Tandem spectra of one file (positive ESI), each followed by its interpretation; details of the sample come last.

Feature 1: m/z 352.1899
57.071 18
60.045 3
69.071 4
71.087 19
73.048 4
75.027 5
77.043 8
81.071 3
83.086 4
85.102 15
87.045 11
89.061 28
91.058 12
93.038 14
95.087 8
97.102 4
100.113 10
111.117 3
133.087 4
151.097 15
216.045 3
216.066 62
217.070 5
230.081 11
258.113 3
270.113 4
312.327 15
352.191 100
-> Ion formula C22H26NO3+; adduct and structure open. RT = 994 s.
Assigned peaks: 352.191 C22H26NO3+ (precursor); 270.113 C16H16NO3+ (loss of C6H10); 258.113 C15H16NO3+ (loss of C7H10); 230.081 C13H12NO3+; 216.066 C12H10NO3+; 111.117 C8H15+; 100.113 C6H14N+; 97.102 C7H13+; 95.087 C7H11+; 87.045 C4H7O2+; 85.102 C6H13+; 83.086 C6H11+; 81.071 C6H9+; 71.087 C5H11+; 69.071 C5H9+; 60.045 C2H6NO+; 57.071 C4H9+

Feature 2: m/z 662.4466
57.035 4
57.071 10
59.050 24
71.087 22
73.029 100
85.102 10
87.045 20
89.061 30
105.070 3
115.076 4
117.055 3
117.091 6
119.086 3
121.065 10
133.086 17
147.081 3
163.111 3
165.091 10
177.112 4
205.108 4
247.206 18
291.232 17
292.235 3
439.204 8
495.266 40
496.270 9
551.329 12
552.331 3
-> C34H64NO11+; most likely C34H60O11 as [M+NH4]+. No structure assigned. Class: Benzene and substituted derivatives. RT = 978 s.
Structure candidates for C34H60O11 [M+NH4]+, most likely first: CCCCCCCCCc1ccc(OCCOCCOCCOCCOCCOCCOCCOCCOCCC(=O)O)cc1 0.18; CCCCCCCCCc1ccc(OCCOCCOCCOCCOCCOCCOCCOCCOCC(=O)OC)cc1 0.07; CCCCCCCCCc1ccc(OCCOCCOCCOCCOCCOCCOCCOCCOCCOC=O)cc1 (in silico) 0.03; other 0.72
Assigned peaks: 291.232 C19H31O2+; 247.206 C17H27O+; 165.091 C10H13O2+; 133.086 C6H13O3+; 121.065 C8H9O+; 117.091 C6H13O2+; 115.076 C6H11O2+; 89.061 C4H9O2+; 87.045 C4H7O2+; 85.102 C6H13+; 73.029 C3H5O2+; 71.087 C5H11+; 59.050 C3H7O+

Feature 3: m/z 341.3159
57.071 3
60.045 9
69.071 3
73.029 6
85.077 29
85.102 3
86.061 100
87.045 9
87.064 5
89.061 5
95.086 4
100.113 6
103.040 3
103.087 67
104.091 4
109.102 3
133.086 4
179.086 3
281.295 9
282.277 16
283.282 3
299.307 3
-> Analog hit: GABA-C16:0 | CCCCCCCCCCCCCCCC(=O)NCCCC(=O)O | [M+H]+ | delta -0.9840 | +HN -O. That gives C20H40N2O2 ([M+H]+). Treat the relationship as a lead only. RT = 988 s.
Assigned peaks: 109.102 C8H13+; 103.087 C4H11N2O+; 95.086 C7H11+; 87.045 C4H7O2+; 86.061 C4H8NO+; 85.102 C6H13+; 85.077 C4H9N2+

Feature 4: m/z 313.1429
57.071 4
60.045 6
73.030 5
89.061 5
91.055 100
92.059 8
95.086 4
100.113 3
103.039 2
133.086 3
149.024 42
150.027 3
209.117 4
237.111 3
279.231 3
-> [M+H]+ of C19H20O4: Benzyl butyl phthalate, CCCCOC(=O)c1ccccc1C(=O)OCc1ccccc1, or an isomer much like it. Class: Benzene and substituted derivatives. RT = 992 s.
Structure candidates for C19H20O4 [M+H]+, most likely first: Benzyl butyl phthalate, CCCCOC(=O)c1ccccc1C(=O)OCc1ccccc1 0.46; other 0.54
Assigned peaks: 209.117 C12H17O3+; 149.024 C8H5O3+; 91.055 C7H7+; 73.030 C3H5O2+

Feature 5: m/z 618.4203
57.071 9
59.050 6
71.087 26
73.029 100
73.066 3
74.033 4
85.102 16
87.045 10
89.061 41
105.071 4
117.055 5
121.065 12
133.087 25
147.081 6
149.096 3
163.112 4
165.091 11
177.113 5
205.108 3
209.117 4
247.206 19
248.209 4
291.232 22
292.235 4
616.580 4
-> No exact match. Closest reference: Nonoxynol-9, CCCCCCCCCc1ccc(OCCOCCOCCOCCOCCOCCOCCOCCOCCO)cc1 ([M+NH4]+ 634.4525), shifted by -16.0313 (-CH4). Likely C32H56O10, observed as [M+NH4]+. Treat the relationship as a lead only. RT = 995 s.
Assigned peaks: 291.232 C19H31O2+; 247.206 C17H27O+; 209.117 C12H17O3+; 205.108 C9H17O5+; 177.113 C8H17O4+; 165.091 C10H13O2+; 163.112 C11H15O+; 149.096 C10H13O+; 147.081 C10H11O+; 133.087 C6H13O3+; 121.065 C8H9O+; 117.055 C5H9O3+; 89.061 C4H9O2+; 87.045 C4H7O2+; 85.102 C6H13+; 73.029 C3H5O2+; 71.087 C5H11+; 57.071 C4H9+

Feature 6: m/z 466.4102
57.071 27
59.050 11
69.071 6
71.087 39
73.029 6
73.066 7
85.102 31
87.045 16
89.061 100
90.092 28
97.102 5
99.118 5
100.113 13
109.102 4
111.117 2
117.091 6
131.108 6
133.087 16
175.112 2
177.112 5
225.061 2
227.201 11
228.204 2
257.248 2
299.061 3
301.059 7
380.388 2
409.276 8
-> Ion formula C25H56NO6+; adduct and structure open. Class: Organooxygen compounds. RT = 990 s.
Assigned peaks: 227.201 C14H27O2+; 131.108 C7H15O2+; 117.091 C6H13O2+; 109.102 C8H13+; 99.118 C7H15+; 97.102 C7H13+; 87.045 C4H7O2+; 85.102 C6H13+; 73.066 C4H9O+; 73.029 C3H5O2+; 71.087 C5H11+; 69.071 C5H9+; 59.050 C3H7O+; 57.071 C4H9+

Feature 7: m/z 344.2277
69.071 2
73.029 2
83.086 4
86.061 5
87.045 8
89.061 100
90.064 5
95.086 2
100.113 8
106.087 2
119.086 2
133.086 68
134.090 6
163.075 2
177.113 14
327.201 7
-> [M+NH4]+ of C14H30O8: heptaethylene glycol, OCCOCCOCCOCCOCCOCCOCCO, or an isomer much like it. Class: Organooxygen compounds. RT = 997 s.
Structure candidates for C14H30O8 [M+NH4]+, most likely first: heptaethylene glycol, OCCOCCOCCOCCOCCOCCOCCO 0.47; other 0.53
Assigned peaks: 327.201 C14H31O8+ (loss of NH3); 177.113 C8H17O4+; 133.086 C6H13O3+; 89.061 C4H9O2+; 87.045 C4H7O2+; 83.086 C6H11+

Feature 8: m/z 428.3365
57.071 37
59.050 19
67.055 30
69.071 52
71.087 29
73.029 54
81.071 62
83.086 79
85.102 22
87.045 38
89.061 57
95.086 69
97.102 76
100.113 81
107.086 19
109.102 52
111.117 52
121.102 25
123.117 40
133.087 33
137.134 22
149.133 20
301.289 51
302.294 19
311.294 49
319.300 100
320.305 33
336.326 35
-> Ion formula C24H46NO5+; adduct and structure open. RT = 974 s.
Assigned peaks: 336.326 C22H42NO+ (loss of C2H4O4); 319.300 C22H39O+; 311.294 C20H39O2+; 301.289 C22H37+; 149.133 C11H17+; 137.134 C10H17+; 123.117 C9H15+; 121.102 C9H13+; 111.117 C8H15+; 109.102 C8H13+; 107.086 C8H11+; 100.113 C6H14N+; 97.102 C7H13+; 95.086 C7H11+; 87.045 C4H7O2+; 85.102 C6H13+; 83.086 C6H11+; 81.071 C6H9+; 73.029 C3H5O2+; 71.087 C5H11+; 69.071 C5H9+; 67.055 C5H7+

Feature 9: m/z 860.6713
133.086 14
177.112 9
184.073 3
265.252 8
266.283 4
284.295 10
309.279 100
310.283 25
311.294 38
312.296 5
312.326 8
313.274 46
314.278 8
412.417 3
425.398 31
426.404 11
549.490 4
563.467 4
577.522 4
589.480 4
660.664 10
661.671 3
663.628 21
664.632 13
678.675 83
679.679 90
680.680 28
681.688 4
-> Not annotated. RT = 990 s

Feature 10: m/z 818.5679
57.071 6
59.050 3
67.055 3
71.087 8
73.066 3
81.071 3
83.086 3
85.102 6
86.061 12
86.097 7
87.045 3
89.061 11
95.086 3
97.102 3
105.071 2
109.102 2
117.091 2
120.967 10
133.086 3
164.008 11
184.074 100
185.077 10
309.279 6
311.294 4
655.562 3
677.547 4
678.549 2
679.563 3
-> Ion formula C45H82NNaO8P+; adduct and structure open. Class: Glycerophospholipids. Another ion of the same compound would help confirm this. RT = 970 s.
Assigned peaks: 677.547 C43H74NaO4+; 309.279 C20H37O2+; 164.008 C2H8NNaO4P+; 86.097 C5H12N+; 86.061 C4H8NO+; 85.102 C6H13+; 71.087 C5H11+; 57.071 C4H9+

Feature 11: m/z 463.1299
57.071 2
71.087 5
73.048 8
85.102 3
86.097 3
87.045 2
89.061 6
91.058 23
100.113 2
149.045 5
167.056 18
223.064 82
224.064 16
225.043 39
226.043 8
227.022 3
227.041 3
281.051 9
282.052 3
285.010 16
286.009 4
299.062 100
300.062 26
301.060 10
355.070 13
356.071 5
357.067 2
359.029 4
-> Ion formula C23H22F3N2O3S+; adduct and structure open. RT = 983 s.
Assigned peaks: 355.070 C19H10F3N2O2+; 301.060 C16H8F3N2O+; 299.062 C16H13NO3S+•; 91.058 C4H11S+; 71.087 C5H11+

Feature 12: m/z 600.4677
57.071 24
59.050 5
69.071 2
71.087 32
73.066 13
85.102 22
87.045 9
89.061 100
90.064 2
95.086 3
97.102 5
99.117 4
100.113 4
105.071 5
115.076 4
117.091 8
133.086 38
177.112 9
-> Polidocanol, C30H62O10, [M+NH4]+, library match (level 2). SMILES CCCCCCCCCCCCOCCOCCOCCOCCOCCOCCOCCOCCOCCO Branching and double-bond position are not determined by this spectrum. (Organic oxygen compounds / Organooxygen compounds). RT = 979 s.
Assigned peaks: 177.112 C8H17O4+; 133.086 C6H13O3+; 117.091 C6H13O2+; 99.117 C7H15+; 97.102 C7H13+; 89.061 C4H9O2+; 87.045 C4H7O2+; 85.102 C6H13+; 73.066 C4H9O+; 71.087 C5H11+; 69.071 C5H9+; 57.071 C4H9+

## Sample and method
Instrument: Q Exactive
Sample: run type: blank
Project: Fusarium
